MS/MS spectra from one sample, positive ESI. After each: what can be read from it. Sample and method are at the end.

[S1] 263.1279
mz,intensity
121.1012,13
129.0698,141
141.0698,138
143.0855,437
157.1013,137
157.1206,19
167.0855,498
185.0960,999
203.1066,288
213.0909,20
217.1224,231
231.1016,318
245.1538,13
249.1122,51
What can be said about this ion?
Composition C15H19O4+; not identified further. Estimated probability 1.00. Elutes at 8.2 min.
Peaks: 129.0698 C10H9+ loss of C5H10O4; 141.0698 C11H9+ loss of C4H10O4; 143.0855 C11H11+ loss of C4H8O4; 157.1013 C12H13+ loss of C3H6O4; 167.0855 C13H11+ loss of C2H8O4; 185.0960 C13H13O+ loss of C2H6O3; 203.1066 C13H15O2+ loss of C2H4O2; 217.1224 C14H17O2+ loss of CH2O2; 231.1016 C14H15O3+ loss of CH4O; 249.1122 C14H17O4+ loss of CH2

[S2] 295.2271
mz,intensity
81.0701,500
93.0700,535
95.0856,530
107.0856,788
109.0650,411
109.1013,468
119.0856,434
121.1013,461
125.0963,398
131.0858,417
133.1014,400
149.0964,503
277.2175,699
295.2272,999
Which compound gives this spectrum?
Composition C18H31O3+; not identified further. Estimated probability 1.00. Elutes at 8.3 min.
Peaks: 81.0701 C6H9+; 93.0700 C7H9+; 95.0856 C7H11+; 107.0856 C8H11+ loss of C10H20O3; 109.0650 C7H9O+ loss of C11H22O2; 109.1013 C8H13+ loss of C10H18O3; 119.0856 C9H11+ loss of C9H20O3; 121.1013 C9H13+ loss of C9H18O3; 125.0963 C8H13O+ loss of C10H18O2; 131.0858 C10H11+ loss of C8H20O3; 133.1014 C10H13+ loss of C8H18O3; 149.0964 C10H13O+ loss of C8H18O2; 295.2272 precursor

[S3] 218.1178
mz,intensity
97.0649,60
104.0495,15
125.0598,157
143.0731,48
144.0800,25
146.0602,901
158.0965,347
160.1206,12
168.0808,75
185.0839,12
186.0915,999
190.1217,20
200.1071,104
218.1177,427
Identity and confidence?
Likely formula C13H15NO2 ([M+H]+, ion C13H16NO2+). Estimated probability 0.77. Elutes at 7.8 min.
Peaks: 97.0649 C6H9O+ loss of C7H7NO; 125.0598 C7H9O2+ loss of C6H7N; 146.0602 C9H8NO+ loss of C4H8O; 158.0965 C11H12N+ loss of C2H4O2; 168.0808 C12H10N+ loss of CH6O2; 186.0915 C12H12NO+ loss of CH4O; 200.1071 C13H14NO+ loss of H2O; 218.1177 precursor

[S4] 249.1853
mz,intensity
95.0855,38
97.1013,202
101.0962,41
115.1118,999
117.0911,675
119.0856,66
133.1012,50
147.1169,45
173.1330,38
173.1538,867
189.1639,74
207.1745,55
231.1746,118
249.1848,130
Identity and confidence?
Composition C16H25O2+; not identified further. Estimated probability 0.98. Elutes at 8.3 min.
Peaks: 97.1013 C7H13+ loss of C9H12O2; 101.0962 C6H13O+ loss of C10H12O; 115.1118 C7H15O+ loss of C9H10O; 117.0911 C6H13O2+ loss of C10H12; 119.0856 C9H11+ loss of C7H14O2; 133.1012 C10H13+ loss of C6H12O2; 147.1169 C11H15+ loss of C5H10O2; 173.1538 C10H21O2+ loss of C6H4; 189.1639 C14H21+ loss of C2H4O2; 207.1745 C14H23O+ loss of C2H2O; 231.1746 C16H23O+ loss of H2O; 249.1848 precursor

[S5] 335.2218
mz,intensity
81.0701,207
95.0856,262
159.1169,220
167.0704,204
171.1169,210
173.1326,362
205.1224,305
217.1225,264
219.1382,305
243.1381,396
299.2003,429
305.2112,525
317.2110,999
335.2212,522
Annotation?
Composition C20H31O4+; not identified further. Estimated probability 1.00. Elutes at 8.2 min.
Peaks: 81.0701 C6H9+; 95.0856 C7H11+; 159.1169 C12H15+ loss of C8H16O4; 167.0704 C9H11O3+ loss of C11H20O; 171.1169 C13H15+ loss of C7H16O4; 173.1326 C13H17+ loss of C7H14O4; 205.1224 C13H17O2+ loss of C7H14O2; 217.1225 C14H17O2+ loss of C6H14O2; 219.1382 C14H19O2+ loss of C6H12O2; 299.2003 C20H27O2+ loss of 2 H2O; 305.2112 C19H29O3+ loss of CH2O; 317.2110 C20H29O3+ loss of H2O; 335.2212 precursor

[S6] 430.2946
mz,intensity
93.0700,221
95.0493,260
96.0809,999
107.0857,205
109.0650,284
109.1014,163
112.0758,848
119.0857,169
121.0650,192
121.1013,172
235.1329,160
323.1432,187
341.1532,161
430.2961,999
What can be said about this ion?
Composition C26H40NO4+; not identified further. Estimated probability 1.00. Elutes at 8.0 min.
Peaks: 93.0700 C7H9+; 95.0493 C6H7O+; 96.0809 C6H10N+; 107.0857 C8H11+; 109.0650 C7H9O+; 109.1014 C8H13+; 112.0758 C6H10NO+; 119.0857 C9H11+; 121.0650 C8H9O+; 121.1013 C9H13+; 235.1329 C14H19O3+ loss of C12H21NO; 430.2961 precursor

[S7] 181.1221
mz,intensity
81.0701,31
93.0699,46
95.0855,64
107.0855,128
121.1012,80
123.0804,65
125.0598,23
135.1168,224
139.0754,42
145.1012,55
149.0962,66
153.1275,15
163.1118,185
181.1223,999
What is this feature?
[M+H]+, C11H16O2, CC1(C)CCCC2(C)OC(=O)C=C12, Dihydroactinidiolide [level 2]. Elutes at 8.0 min.
Peaks: 81.0701 C6H9+ loss of C5H8O2; 93.0699 C7H9+ loss of C4H8O2; 95.0855 C7H11+ loss of C4H6O2; 107.0855 C8H11+ loss of C3H6O2; 121.1012 C9H13+ loss of C2H4O2; 123.0804 C8H11O+ loss of C3H6O; 125.0598 C7H9O2+ loss of C4H8; 135.1168 C10H15+ loss of CH2O2; 139.0754 C8H11O2+ loss of C3H6; 145.1012 C11H13+ loss of 2 H2O; 153.1275 C10H17O+ loss of CO; 163.1118 C11H15O+ loss of H2O; 181.1223 precursor

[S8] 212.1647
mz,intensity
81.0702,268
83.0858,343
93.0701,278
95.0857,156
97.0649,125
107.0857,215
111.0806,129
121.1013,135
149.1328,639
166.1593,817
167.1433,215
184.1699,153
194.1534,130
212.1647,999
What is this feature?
Composition C12H22NO2+; not identified further. Estimated probability 1.00. Elutes at 8.4 min.
Peaks: 81.0702 C6H9+ loss of C6H13NO2; 83.0858 C6H11+ loss of C6H11NO2; 93.0701 C7H9+ loss of C5H13NO2; 95.0857 C7H11+ loss of C5H11NO2; 97.0649 C6H9O+ loss of C6H13NO; 107.0857 C8H11+ loss of C4H11NO2; 111.0806 C7H11O+ loss of C5H11NO; 121.1013 C9H13+ loss of C3H9NO2; 149.1328 C11H17+ loss of CH5NO2; 166.1593 C11H20N+ loss of CH2O2; 167.1433 C11H19O+ loss of CH3NO; 184.1699 C11H22NO+ loss of CO; 194.1534 C12H20NO+ loss of H2O; 212.1647 precursor

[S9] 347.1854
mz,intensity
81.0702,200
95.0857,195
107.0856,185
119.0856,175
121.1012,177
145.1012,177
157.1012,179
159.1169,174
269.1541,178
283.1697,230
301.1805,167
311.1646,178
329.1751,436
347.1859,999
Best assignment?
Composition C20H27O5+; not identified further. Estimated probability 1.00. Elutes at 8.2 min.
Peaks: 81.0702 C6H9+; 95.0857 C7H11+; 107.0856 C8H11+; 119.0856 C9H11+; 121.1012 C9H13+; 145.1012 C11H13+; 157.1012 C12H13+ loss of C8H14O5; 159.1169 C12H15+ loss of C8H12O5; 269.1541 C18H21O2+ loss of C2H6O3; 283.1697 C19H23O2+ loss of CH2O2 + H2O; 301.1805 C19H25O3+ loss of CH2O2; 311.1646 C20H23O3+ loss of 2 H2O; 329.1751 C20H25O4+ loss of H2O; 347.1859 precursor

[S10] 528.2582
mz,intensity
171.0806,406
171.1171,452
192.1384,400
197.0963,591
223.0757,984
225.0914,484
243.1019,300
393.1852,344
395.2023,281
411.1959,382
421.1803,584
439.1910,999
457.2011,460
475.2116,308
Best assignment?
Composition C29H38NO8+; not identified further. Estimated probability 0.95. Elutes at 8.0 min.
Peaks: 171.0806 C12H11O+; 171.1171 C13H15+; 192.1384 C12H18NO+; 197.0963 C14H13O+; 223.0757 C15H11O2+; 225.0914 C15H13O2+; 243.1019 C15H15O3+; 393.1852 C28H25O2+ loss of CH13NO6; 411.1959 C28H27O3+ loss of CH11NO5; 439.1910 C29H27O4+ loss of H11NO4; 457.2011 C29H29O5+ loss of H9NO3; 475.2116 C29H31O6+ loss of 2 H2O + NH3

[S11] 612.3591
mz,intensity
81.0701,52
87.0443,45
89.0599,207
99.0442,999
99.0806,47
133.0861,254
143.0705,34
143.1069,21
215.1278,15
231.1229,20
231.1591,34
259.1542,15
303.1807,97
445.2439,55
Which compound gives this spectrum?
Likely formula C28H50O13 ([M+NH4]+, ion C28H54NO13+). Estimated probability 0.97. Elutes at 8.4 min.
Peaks: 81.0701 C6H9+; 87.0443 C4H7O2+; 89.0599 C4H9O2+; 99.0442 C5H7O2+; 99.0806 C6H11O+; 133.0861 C6H13O3+; 303.1807 C15H27O6+

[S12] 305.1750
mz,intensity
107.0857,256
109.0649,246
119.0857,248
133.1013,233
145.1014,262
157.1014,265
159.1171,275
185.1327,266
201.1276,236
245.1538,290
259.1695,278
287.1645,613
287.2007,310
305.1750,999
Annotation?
Composition C18H25O4+; not identified further. Estimated probability 1.00. Elutes at 8.3 min.
Peaks: 107.0857 C8H11+ loss of C10H14O4; 109.0649 C7H9O+ loss of C11H16O3; 119.0857 C9H11+ loss of C9H14O4; 133.1013 C10H13+ loss of C8H12O4; 145.1014 C11H13+ loss of C7H12O4; 157.1014 C12H13+ loss of C6H12O4; 159.1171 C12H15+ loss of C6H10O4; 185.1327 C14H17+ loss of C4H8O4; 201.1276 C14H17O+ loss of C4H8O3; 245.1538 C16H21O2+ loss of C2H4O2; 259.1695 C17H23O2+ loss of CH2O2; 287.1645 C18H23O3+ loss of H2O; 305.1750 precursor

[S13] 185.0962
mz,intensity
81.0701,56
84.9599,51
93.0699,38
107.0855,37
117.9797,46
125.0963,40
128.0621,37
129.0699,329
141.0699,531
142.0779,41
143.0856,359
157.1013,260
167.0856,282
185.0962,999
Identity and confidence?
Composition C13H13O+; not identified further. Estimated probability 1.00. Elutes at 8.2 min.
Peaks: 81.0701 C6H9+ loss of C7H4O; 93.0699 C7H9+ loss of C6H4O; 129.0699 C10H9+ loss of C3H4O; 141.0699 C11H9+ loss of C2H4O; 143.0856 C11H11+ loss of C2H2O; 157.1013 C12H13+ loss of CO; 167.0856 C13H11+ loss of H2O; 185.0962 precursor

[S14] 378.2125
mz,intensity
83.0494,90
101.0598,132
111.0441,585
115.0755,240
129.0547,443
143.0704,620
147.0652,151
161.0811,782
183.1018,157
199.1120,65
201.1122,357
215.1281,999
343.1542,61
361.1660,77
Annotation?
Likely formula C17H28O8 ([M+NH4]+, ion C17H32NO8+). Likely class: Carboxylic acids and derivatives. Estimated probability 0.99. Elutes at 8.1 min.
Structure candidates for C17H28O8 [M+NH4]+, most likely first: 7% COC(=O)CCCCC(=O)OCCCCOC(=O)CCCCC(=O)O (in silico); 4% O=C(O)CCCCCC(=O)OCCCCOC(=O)CCCCC(=O)O (in silico); 89% not listed
Peaks: 83.0494 C5H7O+; 101.0598 C5H9O2+; 111.0441 C6H7O2+; 115.0755 C6H11O2+; 129.0547 C6H9O3+; 143.0704 C7H11O3+; 147.0652 C6H11O4+; 161.0811 C7H13O4+; 183.1018 C10H15O3+ loss of C7H17NO5; 199.1120 C14H15O+ loss of C3H17NO7; 201.1122 C10H17O4+ loss of C7H15NO4; 215.1281 C11H19O4+ loss of C6H13NO4

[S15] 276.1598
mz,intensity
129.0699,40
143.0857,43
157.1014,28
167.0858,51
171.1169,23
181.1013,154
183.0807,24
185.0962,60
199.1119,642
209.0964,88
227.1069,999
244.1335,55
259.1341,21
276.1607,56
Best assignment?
Composition C16H22NO3+; not identified further. Estimated probability 1.00. Elutes at 7.8 min.
Peaks: 143.0857 C11H11+ loss of C5H11NO3; 167.0858 C13H11+ loss of C3H11NO3; 181.1013 C14H13+ loss of C2H9NO3; 185.0962 C13H13O+ loss of C3H9NO2; 199.1119 C14H15O+ loss of C2H7NO2; 209.0964 C15H13O+ loss of CH9NO2; 227.1069 C15H15O2+ loss of CH7NO; 244.1335 C15H18NO2+ loss of CH4O; 276.1607 precursor

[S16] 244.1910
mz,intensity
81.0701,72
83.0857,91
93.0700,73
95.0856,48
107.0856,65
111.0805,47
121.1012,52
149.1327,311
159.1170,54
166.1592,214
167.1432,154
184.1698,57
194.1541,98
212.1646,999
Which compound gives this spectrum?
Likely formula C13H25NO3 ([M+H]+, ion C13H26NO3+). Estimated probability 1.00. Elutes at 8.4 min.
Peaks: 81.0701 C6H9+ loss of C7H17NO3; 83.0857 C6H11+ loss of C7H15NO3; 93.0700 C7H9+ loss of C6H17NO3; 95.0856 C7H11+ loss of C6H15NO3; 107.0856 C8H11+ loss of C5H15NO3; 111.0805 C7H11O+ loss of C6H15NO2; 121.1012 C9H13+ loss of C4H13NO3; 149.1327 C11H17+ loss of C2H9NO3; 159.1170 C12H15+ loss of CH11NO3; 166.1592 C11H20N+ loss of C2H6O3; 167.1432 C11H19O+ loss of C2H7NO2; 184.1698 C11H22NO+ loss of C2H4O2; 194.1541 C12H20NO+ loss of CH6O2; 212.1646 C12H22NO2+ loss of CH4O

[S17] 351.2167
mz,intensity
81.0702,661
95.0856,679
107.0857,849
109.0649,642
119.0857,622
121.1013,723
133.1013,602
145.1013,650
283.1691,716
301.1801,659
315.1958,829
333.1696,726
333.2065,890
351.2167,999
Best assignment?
Composition C20H31O5+; not identified further. Estimated probability 1.00. Elutes at 8.3 min.
Peaks: 81.0702 C6H9+; 95.0856 C7H11+; 107.0857 C8H11+; 109.0649 C7H9O+; 119.0857 C9H11+; 121.1013 C9H13+; 133.1013 C10H13+; 145.1013 C11H13+; 283.1691 C19H23O2+ loss of CH8O3; 301.1801 C19H25O3+ loss of CH6O2; 315.1958 C20H27O3+ loss of 2 H2O; 333.2065 C20H29O4+ loss of H2O; 351.2167 precursor

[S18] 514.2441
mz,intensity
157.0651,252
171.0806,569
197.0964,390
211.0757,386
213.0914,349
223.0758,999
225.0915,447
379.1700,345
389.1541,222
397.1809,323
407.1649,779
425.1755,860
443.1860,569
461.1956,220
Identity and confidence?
Likely formula C28H32O8 ([M+NH4]+, ion C28H36NO8+). Estimated probability 0.91. Elutes at 8.1 min.
Peaks: 157.0651 C11H9O+; 171.0806 C12H11O+; 197.0964 C14H13O+; 211.0757 C14H11O2+; 213.0914 C14H13O2+; 223.0758 C15H11O2+; 225.0915 C15H13O2+; 379.1700 C27H23O2+ loss of CH13NO6; 397.1809 C27H25O3+ loss of CH11NO5; 425.1755 C28H25O4+ loss of H11NO4; 443.1860 C28H27O5+ loss of H9NO3; 461.1956 C28H29O6+ loss of 2 H2O + NH3

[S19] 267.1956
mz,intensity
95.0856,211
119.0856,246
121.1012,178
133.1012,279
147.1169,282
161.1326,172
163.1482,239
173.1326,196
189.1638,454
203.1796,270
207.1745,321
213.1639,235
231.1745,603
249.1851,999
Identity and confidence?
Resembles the [M+H-H2O]+ spectrum of 12,15-dihydroxy-7-methyl-8-oxabicyclo[11.3.0]hexadeca-2,10-dien-9-one (CC1CCCC=CC2CC(O)CC2C(O)C=CC(=O)O1, m/z 263.1642); the precursor differs by +H4. Ion formula C16H27O3+. The link is tentative. Elutes at 8.3 min.
Peaks: 95.0856 C7H11+ loss of C9H16O3; 119.0856 C9H11+ loss of C7H16O3; 121.1012 C9H13+ loss of C7H14O3; 133.1012 C10H13+ loss of C6H14O3; 147.1169 C11H15+ loss of C5H12O3; 161.1326 C12H17+ loss of C4H10O3; 163.1482 C12H19+ loss of C4H8O3; 173.1326 C13H17+ loss of C3H10O3; 189.1638 C14H21+ loss of C2H6O3; 203.1796 C15H23+ loss of CH2O2 + H2O; 207.1745 C14H23O+ loss of C2H4O2; 213.1639 C16H21+ loss of 3 H2O; 231.1745 C16H23O+ loss of 2 H2O; 249.1851 C16H25O2+ loss of H2O

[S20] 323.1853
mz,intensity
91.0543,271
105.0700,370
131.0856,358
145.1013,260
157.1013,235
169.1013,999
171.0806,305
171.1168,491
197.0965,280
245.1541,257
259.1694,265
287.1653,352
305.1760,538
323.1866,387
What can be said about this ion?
Likely formula C18H26O5 ([M+H]+, ion C18H27O5+). Estimated probability 0.90. Elutes at 7.9 min.
Peaks: 91.0543 C7H7+; 105.0700 C8H9+; 131.0856 C10H11+ loss of C8H16O5; 145.1013 C11H13+ loss of C7H14O5; 157.1013 C12H13+ loss of C6H14O5; 169.1013 C13H13+ loss of C5H14O5; 171.0806 C12H11O+ loss of C6H16O4; 171.1168 C13H15+ loss of C5H12O5; 245.1541 C16H21O2+ loss of C2H6O3; 259.1694 C17H23O2+ loss of CH2O2 + H2O; 287.1653 C18H23O3+ loss of 2 H2O; 305.1760 C18H25O4+ loss of H2O; 323.1866 precursor

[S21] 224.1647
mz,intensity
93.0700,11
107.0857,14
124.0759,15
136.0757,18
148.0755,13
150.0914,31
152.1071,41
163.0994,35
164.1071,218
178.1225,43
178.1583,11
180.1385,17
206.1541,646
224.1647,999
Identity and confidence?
Composition C13H22NO2+; not identified further. Estimated probability 1.00. Elutes at 8.1 min.
Peaks: 150.0914 C9H12NO+ loss of C4H10O; 152.1071 C9H14NO+ loss of C4H8O; 164.1071 C10H14NO+ loss of C3H8O; 178.1225 C11H16NO+ loss of C2H6O; 206.1541 C13H20NO+ loss of H2O; 224.1647 precursor

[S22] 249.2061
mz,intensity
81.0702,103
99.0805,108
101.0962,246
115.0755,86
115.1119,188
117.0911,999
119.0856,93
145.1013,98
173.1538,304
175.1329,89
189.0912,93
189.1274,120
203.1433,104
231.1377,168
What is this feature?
Likely formula C13H28O4 ([M+H]+, ion C13H29O4+). Estimated probability 0.90. Elutes at 8.1 min.
Peaks: 81.0702 C6H9+ loss of C7H20O4; 99.0805 C6H11O+ loss of C7H18O3; 101.0962 C6H13O+ loss of C7H16O3; 115.0755 C6H11O2+ loss of C7H18O2; 115.1119 C7H15O+ loss of C6H14O3; 117.0911 C6H13O2+ loss of C7H16O2; 119.0856 C9H11+ loss of C4H18O4; 173.1538 C10H21O2+ loss of C3H8O2; 175.1329 C9H19O3+ loss of C4H10O

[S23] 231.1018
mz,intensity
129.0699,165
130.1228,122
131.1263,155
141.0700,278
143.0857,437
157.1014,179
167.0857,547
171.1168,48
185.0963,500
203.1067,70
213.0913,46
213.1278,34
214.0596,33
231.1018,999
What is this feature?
Composition C14H15O3+; not identified further. Estimated probability 1.00. Elutes at 8.2 min.
Peaks: 129.0699 C10H9+ loss of C4H6O3; 141.0700 C11H9+ loss of C3H6O3; 143.0857 C11H11+ loss of C3H4O3; 157.1014 C12H13+ loss of C2H2O3; 167.0857 C13H11+ loss of CH2O2 + H2O; 185.0963 C13H13O+ loss of CH2O2; 203.1067 C13H15O2+ loss of CO; 213.0913 C14H13O2+ loss of H2O; 231.1018 precursor

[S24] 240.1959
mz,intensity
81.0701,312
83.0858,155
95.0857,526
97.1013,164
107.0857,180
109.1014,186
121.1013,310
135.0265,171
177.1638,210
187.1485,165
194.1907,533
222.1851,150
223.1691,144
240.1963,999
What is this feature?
Composition C14H26NO2+; not identified further. Estimated probability 1.00. Elutes at 8.2 min.
Structure candidates, most likely first: 11% 14-amino-14-oxotetradecanoic acid, NC(=O)CCCCCCCCCCCCC(=O)O as [M+H-H2O]+ (in silico); 9% azacyclopentadecane-2,15-dione, O=C1CCCCCCCCCCCCC(=O)N1 as [M+H]+; 5% 13-cyanotridecanoic acid, N#CCCCCCCCCCCCCC(=O)O as [M+H]+; 75% not listed
Peaks: 81.0701 C6H9+ loss of C8H17NO2; 83.0858 C6H11+ loss of C8H15NO2; 95.0857 C7H11+ loss of C7H15NO2; 97.1013 C7H13+ loss of C7H13NO2; 107.0857 C8H11+ loss of C6H15NO2; 109.1014 C8H13+ loss of C6H13NO2; 121.1013 C9H13+ loss of C5H13NO2; 177.1638 C13H21+ loss of CH5NO2; 187.1485 C14H19+ loss of 2 H2O + NH3; 194.1907 C13H24N+ loss of CH2O2; 222.1851 C14H24NO+ loss of H2O; 223.1691 C14H23O2+ loss of NH3; 240.1963 precursor

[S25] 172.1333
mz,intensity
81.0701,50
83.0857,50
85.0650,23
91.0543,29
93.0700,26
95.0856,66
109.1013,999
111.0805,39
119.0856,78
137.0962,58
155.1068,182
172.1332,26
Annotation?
Likely formula C9H14O2 ([M+NH4]+, ion C9H18NO2+). Estimated probability 0.83. Elutes at 8.1 min.
Peaks: 81.0701 C6H9+ loss of C3H9NO2; 83.0857 C6H11+ loss of C3H7NO2; 95.0856 C7H11+ loss of C2H7NO2; 109.1013 C8H13+ loss of CH5NO2; 119.0856 C9H11+ loss of 2 H2O + NH3; 137.0962 C9H13O+ loss of H2O + NH3; 155.1068 C9H15O2+ loss of NH3; 172.1332 precursor

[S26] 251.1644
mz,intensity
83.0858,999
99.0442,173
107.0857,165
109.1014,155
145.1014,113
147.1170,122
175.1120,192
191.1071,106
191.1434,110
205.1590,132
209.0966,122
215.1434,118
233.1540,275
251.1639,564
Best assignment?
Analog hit: parthenolide | C=C1C(=O)OC2C1CCC(C)=CCCC1(C)OC21 | [M+H]+ | delta +2.0157 | +H2. That gives C15H22O3 ([M+H]+). The scaffold is a hypothesis. Elutes at 8.3 min.
Peaks: 83.0858 C6H11+ loss of C9H12O3; 107.0857 C8H11+ loss of C7H12O3; 109.1014 C8H13+ loss of C7H10O3; 145.1014 C11H13+ loss of C4H10O3; 147.1170 C11H15+ loss of C4H8O3; 175.1120 C12H15O+ loss of C3H8O2; 191.1071 C12H15O2+ loss of C3H8O; 191.1434 C13H19O+ loss of C2H4O2; 205.1590 C14H21O+ loss of CH2O2; 215.1434 C15H19O+ loss of 2 H2O; 233.1540 C15H21O2+ loss of H2O; 251.1639 precursor

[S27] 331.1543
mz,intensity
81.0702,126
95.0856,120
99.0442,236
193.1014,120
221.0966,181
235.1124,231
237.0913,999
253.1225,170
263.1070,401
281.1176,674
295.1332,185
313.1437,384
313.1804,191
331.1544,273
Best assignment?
Composition C19H23O5+; not identified further. Estimated probability 1.00. Elutes at 7.8 min.
Peaks: 81.0702 C6H9+; 95.0856 C7H11+; 99.0442 C5H7O2+; 193.1014 C15H13+ loss of C4H10O5; 221.0966 C16H13O+ loss of C3H10O4; 235.1124 C17H15O+ loss of C2H8O4; 237.0913 C16H13O2+ loss of C3H10O3; 253.1225 C17H17O2+ loss of C2H6O3; 263.1070 C18H15O2+ loss of CH8O3; 281.1176 C18H17O3+ loss of CH6O2; 295.1332 C19H19O3+ loss of 2 H2O; 313.1437 C19H21O4+ loss of H2O; 331.1544 precursor

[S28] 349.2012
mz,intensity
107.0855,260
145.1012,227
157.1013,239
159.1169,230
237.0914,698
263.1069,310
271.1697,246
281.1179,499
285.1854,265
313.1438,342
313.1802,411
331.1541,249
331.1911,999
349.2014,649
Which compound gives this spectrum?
Composition C20H29O5+; not identified further. Estimated probability 1.00. Elutes at 7.9 min.
Peaks: 107.0855 C8H11+; 145.1012 C11H13+; 157.1013 C12H13+ loss of C8H16O5; 159.1169 C12H15+ loss of C8H14O5; 271.1697 C18H23O2+ loss of C2H6O3; 285.1854 C19H25O2+ loss of CH2O2 + H2O; 313.1802 C20H25O3+ loss of 2 H2O; 331.1911 C20H27O4+ loss of H2O; 349.2014 precursor

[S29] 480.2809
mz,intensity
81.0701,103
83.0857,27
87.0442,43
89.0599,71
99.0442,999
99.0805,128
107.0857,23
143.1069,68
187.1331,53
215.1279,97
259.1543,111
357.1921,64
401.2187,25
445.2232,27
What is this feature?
Likely formula C22H38O10 ([M+NH4]+, ion C22H42NO10+). Estimated probability 0.98. Elutes at 8.3 min.
Peaks: 81.0701 C6H9+; 87.0442 C4H7O2+; 89.0599 C4H9O2+; 99.0442 C5H7O2+; 99.0805 C6H11O+; 143.1069 C8H15O2+; 187.1331 C10H19O3+; 215.1279 C11H19O4+; 259.1543 C13H23O5+

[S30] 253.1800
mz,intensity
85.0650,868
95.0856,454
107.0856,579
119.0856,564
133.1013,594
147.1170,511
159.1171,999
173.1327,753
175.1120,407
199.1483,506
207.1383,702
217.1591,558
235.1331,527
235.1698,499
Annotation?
Likely formula C15H24O3 ([M+H]+, ion C15H25O3+). Estimated probability 0.82. Elutes at 8.1 min.
Peaks: 85.0650 C5H9O+ loss of C10H16O2; 95.0856 C7H11+ loss of C8H14O3; 107.0856 C8H11+ loss of C7H14O3; 119.0856 C9H11+ loss of C6H14O3; 133.1013 C10H13+ loss of C5H12O3; 147.1170 C11H15+ loss of C4H10O3; 159.1171 C12H15+ loss of C3H10O3; 173.1327 C13H17+ loss of C2H8O3; 175.1120 C12H15O+ loss of C3H10O2; 199.1483 C15H19+ loss of 3 H2O; 207.1383 C13H19O2+ loss of C2H6O; 217.1591 C15H21O+ loss of 2 H2O; 235.1698 C15H23O2+ loss of H2O

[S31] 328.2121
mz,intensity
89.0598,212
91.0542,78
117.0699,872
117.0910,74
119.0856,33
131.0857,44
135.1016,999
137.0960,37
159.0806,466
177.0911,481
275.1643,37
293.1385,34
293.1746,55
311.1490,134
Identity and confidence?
Composition C17H30NO5+; not identified further. Estimated probability 0.99. Elutes at 8.2 min.
Peaks: 91.0542 C7H7+; 117.0699 C9H9+; 117.0910 C6H13O2+; 131.0857 C10H11+ loss of C7H19NO5; 135.1016 C6H15O3+ loss of C11H15NO2; 159.0806 C11H11O+ loss of C6H19NO4; 177.0911 C11H13O2+ loss of C6H17NO3; 293.1746 C17H25O4+ loss of H2O + NH3

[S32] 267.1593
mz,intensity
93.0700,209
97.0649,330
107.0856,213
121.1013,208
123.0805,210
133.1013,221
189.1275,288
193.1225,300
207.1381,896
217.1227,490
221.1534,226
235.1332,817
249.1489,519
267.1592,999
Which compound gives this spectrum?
Composition C15H23O4+; not identified further. Estimated probability 1.00. Elutes at 7.8 min.
Peaks: 93.0700 C7H9+ loss of C8H14O4; 97.0649 C6H9O+ loss of C9H14O3; 107.0856 C8H11+ loss of C7H12O4; 121.1013 C9H13+ loss of C6H10O4; 123.0805 C8H11O+ loss of C7H12O3; 133.1013 C10H13+ loss of C5H10O4; 189.1275 C13H17O+ loss of C2H6O3; 193.1225 C12H17O2+ loss of C3H6O2; 207.1381 C13H19O2+ loss of C2H4O2; 217.1227 C14H17O2+ loss of CH6O2; 221.1534 C14H21O2+ loss of CH2O2; 235.1332 C14H19O3+ loss of CH4O; 249.1489 C15H21O3+ loss of H2O; 267.1592 precursor

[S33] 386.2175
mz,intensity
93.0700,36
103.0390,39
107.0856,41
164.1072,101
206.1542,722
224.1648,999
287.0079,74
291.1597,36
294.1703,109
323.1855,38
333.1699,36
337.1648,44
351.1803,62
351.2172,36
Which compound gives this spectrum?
Likely formula C19H31NO7 ([M+H]+, ion C19H32NO7+). Estimated probability 0.93. Elutes at 8.1 min.
Peaks: 107.0856 C8H11+; 164.1072 C10H14NO+; 206.1542 C13H20NO+ loss of C6H12O6; 224.1648 C13H22NO2+ loss of C6H10O5; 294.1703 C16H24NO4+ loss of C3H8O3; 337.1648 C18H25O6+ loss of CH7NO; 351.1803 C19H27O6+ loss of H2O + NH3

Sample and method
Source given for the study: environmental samples
Instrument: Q Exactive
Study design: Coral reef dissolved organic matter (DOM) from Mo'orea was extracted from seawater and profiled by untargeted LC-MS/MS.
Method: Q Exactive LC-MS/MS, PPL extract
Material: seawater DOM (PPL extract)
Setting: coral reef, Mo'orea
Study: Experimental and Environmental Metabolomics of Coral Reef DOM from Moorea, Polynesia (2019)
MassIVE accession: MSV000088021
